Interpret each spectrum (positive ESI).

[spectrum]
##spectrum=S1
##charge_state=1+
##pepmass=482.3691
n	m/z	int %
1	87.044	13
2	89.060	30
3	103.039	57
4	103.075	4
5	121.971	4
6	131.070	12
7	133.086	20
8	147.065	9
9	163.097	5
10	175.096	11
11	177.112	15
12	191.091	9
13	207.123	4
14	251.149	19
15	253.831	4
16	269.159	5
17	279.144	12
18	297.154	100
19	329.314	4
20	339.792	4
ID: C24H52NO8+; most likely C24H48O8 as [M+NH4]+. No structure assigned. Class: Carboxylic acids and derivatives. Eluted at 10.7 min.

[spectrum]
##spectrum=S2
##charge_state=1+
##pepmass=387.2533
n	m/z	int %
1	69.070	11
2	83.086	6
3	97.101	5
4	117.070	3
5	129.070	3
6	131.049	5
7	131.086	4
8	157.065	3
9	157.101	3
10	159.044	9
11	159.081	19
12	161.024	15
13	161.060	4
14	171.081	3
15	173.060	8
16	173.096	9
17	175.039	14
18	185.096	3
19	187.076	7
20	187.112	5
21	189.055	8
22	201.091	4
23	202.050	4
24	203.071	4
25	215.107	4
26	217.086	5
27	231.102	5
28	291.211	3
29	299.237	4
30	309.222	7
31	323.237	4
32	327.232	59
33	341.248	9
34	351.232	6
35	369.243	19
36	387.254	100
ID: Composition C24H35O4+; not identified further. Eluted at 10.4 min.

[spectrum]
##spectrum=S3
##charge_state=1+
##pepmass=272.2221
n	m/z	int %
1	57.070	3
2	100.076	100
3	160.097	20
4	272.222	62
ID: C15H30NO3+; most likely C15H29NO3 as [M+H]+. No structure assigned. Eluted at 10.5 min.

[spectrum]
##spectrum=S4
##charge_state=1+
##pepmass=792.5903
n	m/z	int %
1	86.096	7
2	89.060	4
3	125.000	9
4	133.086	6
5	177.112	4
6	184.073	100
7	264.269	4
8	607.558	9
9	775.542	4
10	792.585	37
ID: Level 3: PC O-38:6 | C46H82NO7P | [M+H]+. Eluted at 10.4 min.

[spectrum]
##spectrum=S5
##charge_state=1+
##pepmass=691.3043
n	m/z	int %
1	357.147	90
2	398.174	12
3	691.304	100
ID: No confident match or formula. Eluted at 10.5 min.

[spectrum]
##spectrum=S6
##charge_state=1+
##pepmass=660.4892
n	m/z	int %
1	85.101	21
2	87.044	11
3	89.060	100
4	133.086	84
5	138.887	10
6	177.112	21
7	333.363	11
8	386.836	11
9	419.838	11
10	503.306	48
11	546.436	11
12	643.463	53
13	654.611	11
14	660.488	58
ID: C32H70NO12+; most likely C32H66O12 as [M+NH4]+. No structure assigned. Class: Organooxygen compounds. Eluted at 10.6 min.
Chance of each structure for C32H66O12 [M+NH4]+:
- 44% CCCCCCCCCCOCCOCCOCCOCCOCCOCCOCCOCCOCCOCCOCCO
- 56% none of these

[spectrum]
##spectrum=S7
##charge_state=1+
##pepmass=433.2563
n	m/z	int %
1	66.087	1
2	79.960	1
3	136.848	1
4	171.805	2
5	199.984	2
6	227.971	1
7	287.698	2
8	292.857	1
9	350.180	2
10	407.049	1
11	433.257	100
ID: No annotation. Eluted at 10.4 min.

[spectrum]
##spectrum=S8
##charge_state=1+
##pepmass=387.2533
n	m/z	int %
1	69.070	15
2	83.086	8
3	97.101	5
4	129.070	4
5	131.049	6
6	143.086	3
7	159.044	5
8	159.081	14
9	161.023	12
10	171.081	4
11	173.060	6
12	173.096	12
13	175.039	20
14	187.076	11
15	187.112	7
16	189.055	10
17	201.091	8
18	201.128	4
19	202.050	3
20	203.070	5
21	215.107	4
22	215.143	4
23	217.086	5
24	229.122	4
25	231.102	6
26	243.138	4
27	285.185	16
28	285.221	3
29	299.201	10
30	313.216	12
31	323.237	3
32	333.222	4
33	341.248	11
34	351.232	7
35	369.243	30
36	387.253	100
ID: Composition C24H35O4+; not identified further. Eluted at 10.6 min.

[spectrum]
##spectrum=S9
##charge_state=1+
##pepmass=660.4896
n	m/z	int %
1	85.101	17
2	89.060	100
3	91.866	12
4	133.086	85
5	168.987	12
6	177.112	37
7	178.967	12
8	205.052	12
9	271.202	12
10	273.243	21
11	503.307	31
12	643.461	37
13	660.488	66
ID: C32H70NO12+; most likely C32H66O12 as [M+NH4]+. No structure assigned. Eluted at 10.4 min.
Chance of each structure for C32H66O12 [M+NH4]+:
- 44% CCCCCCCCCCOCCOCCOCCOCCOCCOCCOCCOCCOCCOCCOCCO
- 56% none of these

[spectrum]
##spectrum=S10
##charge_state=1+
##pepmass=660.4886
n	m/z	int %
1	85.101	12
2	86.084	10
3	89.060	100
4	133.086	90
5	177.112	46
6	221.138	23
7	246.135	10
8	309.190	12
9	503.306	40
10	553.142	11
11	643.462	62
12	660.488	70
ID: C32H70NO12+; most likely C32H66O12 as [M+NH4]+. No structure assigned. Class: Organooxygen compounds. Eluted at 10.5 min.
Chance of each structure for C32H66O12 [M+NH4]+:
- 44% CCCCCCCCCCOCCOCCOCCOCCOCCOCCOCCOCCOCCOCCOCCO
- 56% none of these

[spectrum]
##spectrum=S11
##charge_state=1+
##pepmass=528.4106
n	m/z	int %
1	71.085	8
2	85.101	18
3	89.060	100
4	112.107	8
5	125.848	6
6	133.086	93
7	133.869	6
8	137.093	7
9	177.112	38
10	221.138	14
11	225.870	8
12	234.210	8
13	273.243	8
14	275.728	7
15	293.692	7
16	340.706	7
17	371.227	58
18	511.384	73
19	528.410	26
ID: C26H58NO9+; most likely C26H54O9 as [M+NH4]+. No structure assigned. Class: Organooxygen compounds. Eluted at 10.6 min.
Chance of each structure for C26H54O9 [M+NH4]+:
- 59% CCCCCCCCCCOCCOCCOCCOCCOCCOCCOCCOCCO
- 4% CC(C)CCCCCCCOCCOCCOCCOCCOCCOCCOCCOCCO
- 37% none of these

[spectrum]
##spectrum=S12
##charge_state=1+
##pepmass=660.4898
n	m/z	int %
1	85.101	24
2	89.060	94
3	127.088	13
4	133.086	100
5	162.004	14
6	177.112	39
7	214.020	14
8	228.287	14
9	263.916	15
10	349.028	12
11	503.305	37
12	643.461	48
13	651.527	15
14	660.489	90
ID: C32H70NO12+; most likely C32H66O12 as [M+NH4]+. No structure assigned. Eluted at 10.4 min.
Chance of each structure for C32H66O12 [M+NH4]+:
- 44% CCCCCCCCCCOCCOCCOCCOCCOCCOCCOCCOCCOCCOCCOCCO
- 56% none of these

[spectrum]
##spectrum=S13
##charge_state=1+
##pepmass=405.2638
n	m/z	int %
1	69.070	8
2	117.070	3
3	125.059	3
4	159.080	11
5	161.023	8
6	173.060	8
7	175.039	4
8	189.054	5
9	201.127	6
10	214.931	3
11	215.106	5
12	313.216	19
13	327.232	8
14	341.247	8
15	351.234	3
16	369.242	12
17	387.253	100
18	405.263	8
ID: C24H37O5+; most likely C24H36O5 as [M+H]+. No structure assigned. Eluted at 10.5 min.

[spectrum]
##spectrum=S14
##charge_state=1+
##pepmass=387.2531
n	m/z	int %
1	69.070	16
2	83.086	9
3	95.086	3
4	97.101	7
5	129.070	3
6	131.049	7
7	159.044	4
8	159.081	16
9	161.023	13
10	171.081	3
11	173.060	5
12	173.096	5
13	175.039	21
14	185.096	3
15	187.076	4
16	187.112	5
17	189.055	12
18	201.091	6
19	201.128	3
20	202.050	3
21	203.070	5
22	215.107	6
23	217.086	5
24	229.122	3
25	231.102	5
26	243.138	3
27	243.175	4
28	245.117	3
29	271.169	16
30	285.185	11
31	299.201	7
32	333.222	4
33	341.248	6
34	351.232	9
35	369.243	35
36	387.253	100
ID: Composition C24H35O4+; not identified further. Eluted at 10.6 min.

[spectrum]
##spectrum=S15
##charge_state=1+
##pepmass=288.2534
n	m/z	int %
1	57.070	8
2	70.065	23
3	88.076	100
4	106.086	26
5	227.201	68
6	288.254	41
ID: Lauryl diethanolamide, C16H33NO3, [M+H]+, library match (level 2). SMILES C(CCCCCC)CCCCC(=O)N(CCO)CCO The spectrum does not place double bonds or branches. Eluted at 10.7 min.

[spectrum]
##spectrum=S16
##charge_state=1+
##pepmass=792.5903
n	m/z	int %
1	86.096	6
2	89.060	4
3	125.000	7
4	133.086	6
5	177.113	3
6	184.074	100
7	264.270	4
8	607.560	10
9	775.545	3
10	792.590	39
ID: Lipid: PC O-38:6 (C46H82NO7P, [M+H]+). Eluted at 10.6 min.

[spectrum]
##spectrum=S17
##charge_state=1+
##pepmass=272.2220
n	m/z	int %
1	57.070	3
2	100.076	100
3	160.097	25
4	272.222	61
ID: C15H30NO3+; most likely C15H29NO3 as [M+H]+. No structure assigned. Eluted at 10.6 min.

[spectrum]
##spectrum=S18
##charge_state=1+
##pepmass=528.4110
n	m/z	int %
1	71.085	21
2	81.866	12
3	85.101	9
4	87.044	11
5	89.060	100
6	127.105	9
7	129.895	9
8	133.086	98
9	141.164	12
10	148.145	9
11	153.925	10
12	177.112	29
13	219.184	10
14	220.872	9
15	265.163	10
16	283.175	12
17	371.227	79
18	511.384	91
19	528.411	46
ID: C26H58NO9+; most likely C26H54O9 as [M+NH4]+. No structure assigned. Class: Organooxygen compounds. Eluted at 10.4 min.
Chance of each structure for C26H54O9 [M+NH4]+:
- 59% CCCCCCCCCCOCCOCCOCCOCCOCCOCCOCCOCCO
- 4% CC(C)CCCCCCCOCCOCCOCCOCCOCCOCCOCCOCCO
- 37% none of these

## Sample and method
MS platform: Orbitrap Fusion Lumos
Sample metadata: run type: blank; method: C18 reverse phase, positive ESI, Orbitrap Fusion Lumos
Dataset: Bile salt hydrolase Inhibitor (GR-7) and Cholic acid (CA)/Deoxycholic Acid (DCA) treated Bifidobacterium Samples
